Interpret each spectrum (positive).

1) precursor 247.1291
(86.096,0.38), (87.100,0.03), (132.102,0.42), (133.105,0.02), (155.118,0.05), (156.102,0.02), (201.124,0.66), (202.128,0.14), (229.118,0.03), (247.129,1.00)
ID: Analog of Serylleucine (CC(C)CC(NC(=O)C(N)CO)C(=O)O); mass difference +27.9949, +CO. 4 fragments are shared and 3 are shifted. Formula C10H18N2O5, [M+H]+. Treat the relationship as a lead only. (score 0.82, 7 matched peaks). RT = 2.0 min.
Annotated peaks: 247.129 = C10H19N2O5+ (precursor); 229.118 = C10H17N2O4+ (loss of H2O); 201.124 = C9H17N2O3+ (loss of CH2O2); 155.118 = C8H15N2O+ (loss of C2H4O4); 132.102 = C6H14NO2+; 86.096 = C5H12N+

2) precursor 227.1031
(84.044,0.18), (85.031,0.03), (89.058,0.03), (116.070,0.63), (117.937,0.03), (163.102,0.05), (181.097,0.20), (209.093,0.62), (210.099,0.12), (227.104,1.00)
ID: C10H14N2O4, [M+H]+: PyroGlu-Pro or an isomer (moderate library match). O=C1CCC(C(=O)N2CCCC2C(=O)O)N1. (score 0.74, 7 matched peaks). RT = 2.0 min.
Annotated peaks: 227.104 = C10H15N2O4+ (precursor); 209.093 = C10H13N2O3+ (loss of H2O); 181.097 = C9H13N2O2+ (loss of CH2O2); 116.070 = C5H10NO2+; 84.044 = C4H6NO+

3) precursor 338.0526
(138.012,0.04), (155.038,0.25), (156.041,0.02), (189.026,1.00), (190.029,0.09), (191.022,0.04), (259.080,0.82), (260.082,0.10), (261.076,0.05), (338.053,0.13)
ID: [M+H]+ of C8H15N7O2S3: famotidine, NC(N)=Nc1nc(CSCCC(N)=NS(N)(=O)=O)cs1. (p = 0.94). RT = 2.2 min.
Annotated peaks: 338.053 = C8H16N7O2S3+ (precursor); 259.080 = C8H15N6S2+ (piece *N=C(N)CCSCc1csc(N=C(N)N)n1); 189.026 = C5H9N4S2+ (piece *SCc1csc(N=C(N)N)n1); 155.038 = C5H7N4S+ (piece *Cc1csc(N=C(N)N)n1)
Possible structures for C8H15N7O2S3 [M+H]+ (probability): famotidine, NC(N)=Nc1nc(CSCCC(N)=NS(N)(=O)=O)cs1 (0.94); not listed (0.06)

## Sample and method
Organism: Homo sapiens
Acquired on: maXis impact HD
Study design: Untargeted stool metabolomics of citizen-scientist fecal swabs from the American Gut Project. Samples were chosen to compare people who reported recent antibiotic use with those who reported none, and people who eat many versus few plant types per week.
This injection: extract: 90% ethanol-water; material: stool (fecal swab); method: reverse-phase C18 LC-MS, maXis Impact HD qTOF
Title: American Gut Phase 1 - Metabolomics
Tags: human, stool, fecal, metabolome
